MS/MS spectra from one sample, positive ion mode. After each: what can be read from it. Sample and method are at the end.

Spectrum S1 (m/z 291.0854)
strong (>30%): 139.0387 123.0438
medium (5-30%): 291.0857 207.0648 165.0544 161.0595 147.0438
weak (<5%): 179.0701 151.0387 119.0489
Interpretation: Putatively epicatechin (C15H14O6, [M+H]+): Oc1cc(O)c2c(c1)OC(c1ccc(O)c(O)c1)C(O)C2 Ambiguous: 3`,4,4`,5,7-Pentahydroxyflavan (Oc1cc(O)c2c(c1)OC(c1ccc(O)c(O)c1)CC2O) fits too. Class: Flavonoids. Retention 1.5 min.
Annotated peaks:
  119.0489: C8H7O+ loss of C7H8O5
  123.0438: C7H7O2+ loss of C8H8O4
  139.0387: C7H7O3+ loss of C8H8O3
  147.0438: C9H7O2+ loss of C6H8O4
  151.0387: C8H7O3+ loss of C7H8O3
  161.0595: C10H9O2+ loss of C5H6O4
  165.0544: C9H9O3+ loss of C6H6O3
  179.0701: C10H11O3+ loss of C5H4O3
  207.0648: C11H11O4+ loss of C4H4O2
  291.0857: C15H15O6+ (precursor)

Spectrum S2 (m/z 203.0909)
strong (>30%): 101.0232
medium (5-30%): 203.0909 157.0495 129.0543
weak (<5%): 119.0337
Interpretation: Likely formula C9H14O5 ([M+H]+, ion C9H15O5+). (p = 0.97). Retention 1.6 min.
Annotated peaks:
  101.0232: C4H5O3+ loss of C5H10O2
  129.0543: C6H9O3+ loss of C3H6O2
  157.0495: C7H9O4+ loss of C2H6O
  203.0909: C9H15O5+ (precursor)
Possible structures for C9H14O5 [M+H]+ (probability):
  diethyl 2-oxopentanedioate, CCOC(=O)CCC(=O)C(=O)OCC 0.16
  Diethyl 2-methyl-3-oxosuccinate, CCOC(=O)C(=O)C(C)C(=O)OCC 0.05
  other 0.79

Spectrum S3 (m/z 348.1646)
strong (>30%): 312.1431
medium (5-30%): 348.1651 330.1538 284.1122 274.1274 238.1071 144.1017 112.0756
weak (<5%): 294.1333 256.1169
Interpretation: Composition C15H26NO8+; not identified further. (p = 1.00). Retention 1.6 min.
Annotated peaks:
  112.0756: C6H10NO+
  144.1017: C7H14NO2+
  238.1071: C12H16NO4+ loss of C3H10O4
  256.1169: C12H18NO5+ loss of C3H8O3
  274.1274: C12H20NO6+ loss of C3H6O2
  284.1122: C13H18NO6+ loss of C2H8O2
  294.1333: C15H20NO5+ loss of 3 H2O
  312.1431: C15H22NO6+ loss of 2 H2O
  330.1538: C15H24NO7+ loss of H2O
  348.1651: C15H26NO8+ (precursor)

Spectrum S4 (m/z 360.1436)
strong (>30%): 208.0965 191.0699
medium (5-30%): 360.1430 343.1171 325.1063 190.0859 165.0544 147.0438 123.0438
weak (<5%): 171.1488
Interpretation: Composition C19H22NO6+; not identified further. Likely class: Flavonoids. (p = 0.99). Retention 1.7 min.
Annotated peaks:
  123.0438: C7H7O2+
  147.0438: C9H7O2+
  165.0544: C9H9O3+ loss of C10H13NO3
  190.0859: C11H12NO2+ loss of C8H10O4
  191.0699: C11H11O3+ loss of C8H11NO3
  208.0965: C11H14NO3+ loss of C8H8O3
  325.1063: C19H17O5+ loss of H2O + NH3
  343.1171: C19H19O6+ loss of NH3
  360.1430: C19H22NO6+ (precursor)

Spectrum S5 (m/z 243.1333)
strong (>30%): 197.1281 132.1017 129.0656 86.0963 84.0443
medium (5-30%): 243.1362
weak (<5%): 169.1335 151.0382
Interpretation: Likely formula C11H18N2O4 ([M+H]+, ion C11H19N2O4+). Likely class: Carboxylic acids and derivatives. (p = 0.83). Retention 1.7 min.
Annotated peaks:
  84.0443: C4H6NO+ loss of C7H13NO3
  86.0963: C5H12N+ loss of C6H7NO4
  129.0656: C5H9N2O2+ loss of C6H10O2
  132.1017: C6H14NO2+ loss of C5H5NO2
  197.1281: C10H17N2O2+ loss of CH2O2
  243.1362: C11H19N2O4+ (precursor)
Possible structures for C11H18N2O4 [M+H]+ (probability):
  3-(5-butan-2-yl-3,6-dioxopiperazin-2-yl)propanoic acid, CCC(C)C1NC(=O)C(CCC(=O)O)NC1=O 0.07
  PyroglutamylIsoleucine, CCC(C)C(NC(=O)C1CCC(=O)N1)C(=O)O 0.06
  Pyroglutamylleucine, CC(C)CC(NC(=O)C1CCC(=O)N1)C(=O)O 0.05
  other 0.82

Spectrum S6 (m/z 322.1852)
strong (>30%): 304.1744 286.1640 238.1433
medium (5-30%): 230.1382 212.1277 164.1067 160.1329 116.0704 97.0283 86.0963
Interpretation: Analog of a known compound (CC(C)CC(NC(C=O)C(O)C(O)C(O)CO)C(=O)O); mass difference +28.0313, +C2H4. Ion C14H28NO7+, neutral C14H27NO7. The link is tentative. Retention 1.8 min.
Annotated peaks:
  86.0963: C5H12N+
  97.0283: C5H5O2+
  160.1329: C8H18NO2+ loss of C6H10O5
  164.1067: C10H14NO+ loss of C4H14O6
  212.1277: C11H18NO3+ loss of C3H10O4
  230.1382: C11H20NO4+ loss of C3H8O3
  238.1433: C13H20NO3+ loss of CH8O4
  286.1640: C14H24NO5+ loss of 2 H2O
  304.1744: C14H26NO6+ loss of H2O

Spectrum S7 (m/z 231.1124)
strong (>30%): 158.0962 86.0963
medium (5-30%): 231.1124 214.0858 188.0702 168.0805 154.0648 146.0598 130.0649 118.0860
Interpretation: [M+H]+ of C13H14N2O2. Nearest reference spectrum Tetrahydroharman-3-carboxylic acid, CC1NC(C(=O)O)Cc2c1[nH]c1ccccc21; the fit is partial, so an isomer is as likely. Belongs to Alkaloids and derivatives > Harmala alkaloids. Retention 1.8 min.
Annotated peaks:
  130.0649: C9H8N+ loss of C4H7NO2
  146.0598: C9H8NO+ loss of C4H7NO
  154.0648: C11H8N+ loss of C2H7NO2
  158.0962: C11H12N+ loss of C2H3NO2
  168.0805: C12H10N+ loss of CH5NO2
  188.0702: C11H10NO2+ loss of C2H5N
  214.0858: C13H12NO2+ loss of NH3
  231.1124: C13H15N2O2+ (precursor)

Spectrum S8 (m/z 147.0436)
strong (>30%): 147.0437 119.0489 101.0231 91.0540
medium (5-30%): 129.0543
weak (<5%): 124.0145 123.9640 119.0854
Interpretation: Composition C9H7O2+; not identified further. (p = 0.99). Retention 1.8 min.
Annotated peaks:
  91.0540: C7H7+ loss of C2O2
  119.0489: C8H7O+ loss of CO
  147.0437: C9H7O2+ (precursor)

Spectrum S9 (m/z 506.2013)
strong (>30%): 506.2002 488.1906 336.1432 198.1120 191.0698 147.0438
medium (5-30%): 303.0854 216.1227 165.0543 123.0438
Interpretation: Composition C25H32NO10+; not identified further. (p = 0.93). Retention 1.8 min.
Annotated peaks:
  123.0438: C7H7O2+
  147.0438: C9H7O2+
  165.0543: C9H9O3+
  191.0698: C11H11O3+
  198.1120: C10H16NO3+
  216.1227: C10H18NO4+
  303.0854: C16H15O6+
  336.1432: C17H22NO6+ loss of C8H10O4
  488.1906: C25H30NO9+ loss of H2O
  506.2002: C25H32NO10+ (precursor)

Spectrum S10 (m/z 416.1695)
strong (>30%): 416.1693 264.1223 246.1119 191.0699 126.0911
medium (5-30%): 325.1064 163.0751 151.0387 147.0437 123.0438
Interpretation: Composition C22H26NO7+; not identified further. Likely class: Flavonoids. (p = 1.00). Retention 1.9 min.
Annotated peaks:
  123.0438: C7H7O2+
  126.0911: C7H12NO+
  147.0437: C9H7O2+
  151.0387: C8H7O3+
  163.0751: C10H11O2+
  191.0699: C11H11O3+
  246.1119: C14H16NO3+ loss of C8H10O4
  264.1223: C14H18NO4+ loss of C8H8O3
  325.1064: C19H17O5+ loss of C3H9NO2
  416.1693: C22H26NO7+ (precursor)

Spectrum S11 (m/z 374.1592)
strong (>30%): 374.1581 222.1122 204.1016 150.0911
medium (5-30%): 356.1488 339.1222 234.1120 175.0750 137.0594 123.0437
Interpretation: Likely formula C20H23NO6 ([M+H]+, ion C20H24NO6+). Likely class: Flavonoids. (p = 0.98). Retention 1.9 min.
Annotated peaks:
  123.0437: C7H7O2+
  137.0594: C8H9O2+
  150.0911: C9H12NO+
  175.0750: C11H11O2+ loss of C9H13NO4
  204.1016: C12H14NO2+ loss of C8H10O4
  222.1122: C12H16NO3+ loss of C8H8O3
  234.1120: C13H16NO3+ loss of C7H8O3
  339.1222: C20H19O5+ loss of H2O + NH3
  356.1488: C20H22NO5+ loss of H2O
  374.1581: C20H24NO6+ (precursor)
Possible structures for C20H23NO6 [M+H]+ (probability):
  Oc1ccc(C2Oc3cc(O)c(C4CCCCN4)c(O)c3CC2O)cc1O (in silico) 0.08
  Oc1ccc(C2Oc3c(c(O)cc(O)c3C3CCCCN3)CC2O)cc1O (in silico) 0.04
  other 0.88

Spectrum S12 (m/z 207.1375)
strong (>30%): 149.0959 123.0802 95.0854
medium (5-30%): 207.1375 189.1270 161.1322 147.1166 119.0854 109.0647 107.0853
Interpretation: Composition C13H19O2+; not identified further. (p = 1.00). Retention 2.1 min.
Annotated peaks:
  95.0854: C7H11+ loss of C6H8O2
  107.0853: C8H11+ loss of C5H8O2
  109.0647: C7H9O+ loss of C6H10O
  119.0854: C9H11+ loss of C4H8O2
  123.0802: C8H11O+ loss of C5H8O
  147.1166: C11H15+ loss of C2H4O2
  149.0959: C10H13O+ loss of C3H6O
  161.1322: C12H17+ loss of CH2O2
  189.1270: C13H17O+ loss of H2O
  207.1375: C13H19O2+ (precursor)
Possible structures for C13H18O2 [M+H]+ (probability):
  4-Oxo-b-ionone, CC(=O)C=CC1=C(C)C(=O)CCC1(C)C 0.08
  3,5,5-trimethyl-4-[(E)-3-oxobut-1-enyl]cyclohex-2-en-1-one, CC(=O)C=CC1C(C)=CC(=O)CC1(C)C 0.05
  other 0.87

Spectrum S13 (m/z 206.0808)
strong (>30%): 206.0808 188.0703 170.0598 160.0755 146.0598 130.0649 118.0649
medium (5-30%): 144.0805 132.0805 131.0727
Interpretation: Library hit: Indolelactic acid; C11H11NO3; [M+H]+; O=C(O)C(O)Cc1c[nH]c2ccccc12. No standard was run, so an isomer is possible. (Organoheterocyclic compounds / Indoles and derivatives). Retention 2.2 min.
Annotated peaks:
  118.0649: C8H8N+ loss of C3H4O3
  130.0649: C9H8N+ indolylmethyl (quinolinium)
  132.0805: C9H10N+ loss of C2H2O3
  144.0805: C10H10N+ loss of CH2O3
  146.0598: C9H8NO+ loss of C2H4O2
  160.0755: C10H10NO+ loss of CH2O2
  170.0598: C11H8NO+ loss of 2 H2O
  188.0703: C11H10NO2+ loss of H2O
  206.0808: C11H12NO3+ (precursor)

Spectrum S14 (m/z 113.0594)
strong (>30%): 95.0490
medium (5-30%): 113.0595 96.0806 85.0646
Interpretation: Likely formula C6H8O2 ([M+H]+, ion C6H9O2+). (p = 0.97). Retention 2.7 min.
Annotated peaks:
  85.0646: C5H9O+ loss of CO
  95.0490: C6H7O+ loss of H2O
  113.0595: C6H9O2+ (precursor)
Possible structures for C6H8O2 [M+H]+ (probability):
  1,2-Cyclohexanedione, O=C1CCCCC1=O 0.19
  3-Methyl-1,2-cyclopentanedione, CC1CCC(=O)C1=O 0.07
  2,5-Dimethylfuran-3(2H)-one, CC1=CC(=O)C(C)O1 0.04
  other 0.70

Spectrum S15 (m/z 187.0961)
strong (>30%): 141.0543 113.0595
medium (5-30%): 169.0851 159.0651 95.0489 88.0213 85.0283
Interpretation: Composition C9H15O4+; not identified further. (p = 1.00). Retention 2.8 min.
Annotated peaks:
  85.0283: C4H5O2+ loss of C5H10O2
  95.0489: C6H7O+ loss of C3H8O3
  113.0595: C6H9O2+ loss of C3H6O2
  141.0543: C7H9O3+ loss of C2H6O
  159.0651: C7H11O4+ loss of C2H4
  169.0851: C9H13O3+ loss of H2O

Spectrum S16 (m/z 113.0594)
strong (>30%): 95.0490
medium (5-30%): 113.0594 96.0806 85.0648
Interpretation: Likely formula C6H8O2 ([M+H]+, ion C6H9O2+). (p = 0.97). Retention 2.8 min.
Annotated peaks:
  85.0648: C5H9O+ loss of CO
  95.0490: C6H7O+ loss of H2O
  113.0594: C6H9O2+ (precursor)
Possible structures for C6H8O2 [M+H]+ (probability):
  1,2-Cyclohexanedione, O=C1CCCCC1=O 0.19
  3-Methyl-1,2-cyclopentanedione, CC1CCC(=O)C1=O 0.07
  2,5-Dimethylfuran-3(2H)-one, CC1=CC(=O)C(C)O1 0.04
  other 0.70

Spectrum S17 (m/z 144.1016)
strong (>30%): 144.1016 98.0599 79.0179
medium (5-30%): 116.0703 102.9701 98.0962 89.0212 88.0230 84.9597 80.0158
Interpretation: Composition C7H14NO2+; not identified further. (p = 1.00). Retention 4.5 min.
Annotated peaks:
  79.0179: C5H3O+ loss of C2H11NO
  98.0599: C5H8NO+ loss of C2H6O
  98.0962: C6H12N+ loss of CH2O2
  116.0703: C5H10NO2+ loss of C2H4
  144.1016: C7H14NO2+ (precursor)

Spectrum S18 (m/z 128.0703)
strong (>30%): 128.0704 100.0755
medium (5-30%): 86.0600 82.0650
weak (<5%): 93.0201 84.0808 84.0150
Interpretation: Composition C6H10NO2+; not identified further. (p = 1.00). Retention 4.6 min.
Annotated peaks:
  82.0650: C5H8N+ loss of CH2O2
  84.0808: C5H10N+ loss of CO2
  86.0600: C4H8NO+ loss of C2H2O
  100.0755: C5H10NO+ loss of CO
  128.0704: C6H10NO2+ (precursor)

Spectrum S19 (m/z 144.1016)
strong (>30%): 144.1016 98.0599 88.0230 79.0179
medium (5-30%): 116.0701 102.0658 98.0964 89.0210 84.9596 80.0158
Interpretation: Composition C7H14NO2+; not identified further. (p = 1.00). Retention 4.7 min.
Annotated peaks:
  79.0179: C5H3O+ loss of C2H11NO
  98.0599: C5H8NO+ loss of C2H6O
  98.0964: C6H12N+ loss of CH2O2
  116.0701: C5H10NO2+ loss of C2H4
  144.1016: C7H14NO2+ (precursor)

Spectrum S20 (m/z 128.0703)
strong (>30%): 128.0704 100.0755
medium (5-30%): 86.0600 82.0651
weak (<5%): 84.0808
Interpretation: Composition C6H10NO2+; not identified further. (p = 1.00). Retention 4.8 min.
Annotated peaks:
  82.0651: C5H8N+ loss of CH2O2
  84.0808: C5H10N+ loss of CO2
  86.0600: C4H8NO+ loss of C2H2O
  100.0755: C5H10NO+ loss of CO
  128.0704: C6H10NO2+ (precursor)

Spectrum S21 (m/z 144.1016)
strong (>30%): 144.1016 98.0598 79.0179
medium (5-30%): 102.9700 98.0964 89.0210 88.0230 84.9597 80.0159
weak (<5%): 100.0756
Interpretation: Composition C7H14NO2+; not identified further. (p = 1.00). Retention 4.8 min.
Annotated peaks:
  79.0179: C5H3O+ loss of C2H11NO
  98.0598: C5H8NO+ loss of C2H6O
  98.0964: C6H12N+ loss of CH2O2
  100.0756: C5H10NO+ loss of C2H4O
  144.1016: C7H14NO2+ (precursor)

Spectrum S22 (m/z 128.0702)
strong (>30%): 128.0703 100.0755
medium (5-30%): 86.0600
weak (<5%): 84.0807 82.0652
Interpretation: Composition C6H10NO2+; not identified further. (p = 1.00). Retention 5.0 min.
Annotated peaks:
  82.0652: C5H8N+ loss of CH2O2
  84.0807: C5H10N+ loss of CO2
  86.0600: C4H8NO+ loss of C2H2O
  100.0755: C5H10NO+ loss of CO
  128.0703: C6H10NO2+ (precursor)

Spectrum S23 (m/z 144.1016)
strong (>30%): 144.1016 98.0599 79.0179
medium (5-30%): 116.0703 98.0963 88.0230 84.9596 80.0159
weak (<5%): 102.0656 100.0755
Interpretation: Composition C7H14NO2+; not identified further. (p = 1.00). Retention 5.1 min.
Annotated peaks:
  79.0179: C5H3O+ loss of C2H11NO
  98.0599: C5H8NO+ loss of C2H6O
  98.0963: C6H12N+ loss of CH2O2
  116.0703: C5H10NO2+ loss of C2H4
  144.1016: C7H14NO2+ (precursor)

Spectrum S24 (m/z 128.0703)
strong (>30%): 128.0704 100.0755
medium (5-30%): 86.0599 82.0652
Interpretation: Composition C6H10NO2+; not identified further. (p = 1.00). Retention 5.1 min.
Annotated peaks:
  82.0652: C5H8N+ loss of CH2O2
  86.0599: C4H8NO+ loss of C2H2O
  100.0755: C5H10NO+ loss of CO
  128.0704: C6H10NO2+ (precursor)

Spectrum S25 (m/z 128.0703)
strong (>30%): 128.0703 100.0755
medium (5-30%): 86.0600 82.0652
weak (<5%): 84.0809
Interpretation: Composition C6H10NO2+; not identified further. (p = 1.00). Retention 5.2 min.
Annotated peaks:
  82.0652: C5H8N+ loss of CH2O2
  86.0600: C4H8NO+ loss of C2H2O
  100.0755: C5H10NO+ loss of CO
  128.0703: C6H10NO2+ (precursor)

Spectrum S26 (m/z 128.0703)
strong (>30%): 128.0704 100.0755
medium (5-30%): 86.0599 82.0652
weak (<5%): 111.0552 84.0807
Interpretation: Composition C6H10NO2+; not identified further. (p = 1.00). Retention 5.3 min.
Annotated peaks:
  82.0652: C5H8N+ loss of CH2O2
  86.0599: C4H8NO+ loss of C2H2O
  100.0755: C5H10NO+ loss of CO
  128.0704: C6H10NO2+ (precursor)

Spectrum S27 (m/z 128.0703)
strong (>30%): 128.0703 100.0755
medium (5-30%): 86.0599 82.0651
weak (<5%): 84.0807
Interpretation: Composition C6H10NO2+; not identified further. (p = 1.00). Retention 5.4 min.
Annotated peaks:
  82.0651: C5H8N+ loss of CH2O2
  86.0599: C4H8NO+ loss of C2H2O
  100.0755: C5H10NO+ loss of CO
  128.0703: C6H10NO2+ (precursor)

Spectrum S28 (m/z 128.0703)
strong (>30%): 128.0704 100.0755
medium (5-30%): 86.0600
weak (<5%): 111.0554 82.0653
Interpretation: Composition C6H10NO2+; not identified further. (p = 1.00). Retention 5.5 min.
Annotated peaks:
  86.0600: C4H8NO+ loss of C2H2O
  100.0755: C5H10NO+ loss of CO
  128.0704: C6H10NO2+ (precursor)

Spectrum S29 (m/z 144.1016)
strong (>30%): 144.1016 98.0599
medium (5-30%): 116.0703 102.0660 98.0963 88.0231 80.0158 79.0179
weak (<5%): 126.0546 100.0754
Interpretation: Composition C7H14NO2+; not identified further. (p = 1.00). Retention 5.5 min.
Annotated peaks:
  79.0179: C5H3O+ loss of C2H11NO
  98.0599: C5H8NO+ loss of C2H6O
  98.0963: C6H12N+ loss of CH2O2
  100.0754: C5H10NO+ loss of C2H4O
  116.0703: C5H10NO2+ loss of C2H4
  144.1016: C7H14NO2+ (precursor)

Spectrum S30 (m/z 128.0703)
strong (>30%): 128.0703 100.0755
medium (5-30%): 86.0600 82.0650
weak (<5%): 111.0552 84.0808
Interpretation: Composition C6H10NO2+; not identified further. (p = 1.00). Retention 5.6 min.
Annotated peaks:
  82.0650: C5H8N+ loss of CH2O2
  86.0600: C4H8NO+ loss of C2H2O
  100.0755: C5H10NO+ loss of CO
  128.0703: C6H10NO2+ (precursor)

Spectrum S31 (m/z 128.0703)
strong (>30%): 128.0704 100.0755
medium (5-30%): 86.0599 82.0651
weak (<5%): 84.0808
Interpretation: Composition C6H10NO2+; not identified further. (p = 1.00). Retention 5.7 min.
Annotated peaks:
  82.0651: C5H8N+ loss of CH2O2
  86.0599: C4H8NO+ loss of C2H2O
  100.0755: C5H10NO+ loss of CO
  128.0704: C6H10NO2+ (precursor)

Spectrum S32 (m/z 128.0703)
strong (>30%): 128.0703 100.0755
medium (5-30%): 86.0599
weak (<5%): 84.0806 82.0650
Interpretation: Composition C6H10NO2+; not identified further. (p = 1.00). Retention 6.4 min.
Annotated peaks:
  82.0650: C5H8N+ loss of CH2O2
  84.0806: C5H10N+ loss of CO2
  86.0599: C4H8NO+ loss of C2H2O
  100.0755: C5H10NO+ loss of CO
  128.0703: C6H10NO2+ (precursor)

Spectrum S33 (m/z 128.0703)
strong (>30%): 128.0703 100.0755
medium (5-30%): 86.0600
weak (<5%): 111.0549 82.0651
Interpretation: Composition C6H10NO2+; not identified further. (p = 1.00). Retention 6.6 min.
Annotated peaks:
  86.0600: C4H8NO+ loss of C2H2O
  100.0755: C5H10NO+ loss of CO
  128.0703: C6H10NO2+ (precursor)

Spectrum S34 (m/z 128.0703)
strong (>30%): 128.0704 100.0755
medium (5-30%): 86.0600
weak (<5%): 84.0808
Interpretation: Composition C6H10NO2+; not identified further. (p = 1.00). Retention 6.8 min.
Annotated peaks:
  86.0600: C4H8NO+ loss of C2H2O
  100.0755: C5H10NO+ loss of CO
  128.0704: C6H10NO2+ (precursor)

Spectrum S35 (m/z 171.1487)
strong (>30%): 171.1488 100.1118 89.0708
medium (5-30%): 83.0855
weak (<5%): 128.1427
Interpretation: Likely formula C9H18N2O ([M+H]+, ion C9H19N2O+). (p = 0.98). Retention 7.1 min.
Annotated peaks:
  83.0855: C6H11+ loss of C3H8N2O
  89.0708: C3H9N2O+ loss of C6H10
  100.1118: C6H14N+ loss of C3H5NO
  171.1488: C9H19N2O+ (precursor)
Possible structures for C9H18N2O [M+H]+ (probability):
  1-Cyclohexyl-3-ethylurea, CCNC(=O)NC1CCCCC1 0.24
  2-amino-N-cyclohexylpropanamide, CC(N)C(=O)NC1CCCCC1 0.07
  other 0.69

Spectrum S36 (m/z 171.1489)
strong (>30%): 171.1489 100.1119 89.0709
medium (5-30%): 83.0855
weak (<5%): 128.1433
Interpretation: Likely formula C9H18N2O ([M+H]+, ion C9H19N2O+). (p = 0.98). Retention 7.2 min.
Annotated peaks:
  83.0855: C6H11+ loss of C3H8N2O
  89.0709: C3H9N2O+ loss of C6H10
  100.1119: C6H14N+ loss of C3H5NO
  171.1489: C9H19N2O+ (precursor)
Possible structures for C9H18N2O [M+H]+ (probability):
  1-Cyclohexyl-3-ethylurea, CCNC(=O)NC1CCCCC1 0.24
  2-amino-N-cyclohexylpropanamide, CC(N)C(=O)NC1CCCCC1 0.07
  other 0.69

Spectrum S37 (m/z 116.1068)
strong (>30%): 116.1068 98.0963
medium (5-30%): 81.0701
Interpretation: Composition C6H14NO+; not identified further. (p = 1.00). Retention 7.3 min.
Annotated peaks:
  81.0701: C6H9+ loss of H2O + NH3
  98.0963: C6H12N+ loss of H2O
  116.1068: C6H14NO+ (precursor)

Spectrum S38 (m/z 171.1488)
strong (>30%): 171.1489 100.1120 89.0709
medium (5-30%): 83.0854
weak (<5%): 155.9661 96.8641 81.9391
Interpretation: Likely formula C9H18N2O ([M+H]+, ion C9H19N2O+). (p = 0.98). Retention 7.4 min.
Annotated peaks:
  83.0854: C6H11+ loss of C3H8N2O
  89.0709: C3H9N2O+ loss of C6H10
  100.1120: C6H14N+ loss of C3H5NO
  171.1489: C9H19N2O+ (precursor)
Possible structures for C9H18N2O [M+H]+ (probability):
  1-Cyclohexyl-3-ethylurea, CCNC(=O)NC1CCCCC1 0.24
  2-amino-N-cyclohexylpropanamide, CC(N)C(=O)NC1CCCCC1 0.07
  other 0.69

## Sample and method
Instrument: Q Exactive
Sample metadata: method: C18 reverse phase, ESI positive, Q Exactive; material: wine stain extract; extract: methanol-water (1:1); run type: standard
Title: phase2 1000 teeth
MassIVE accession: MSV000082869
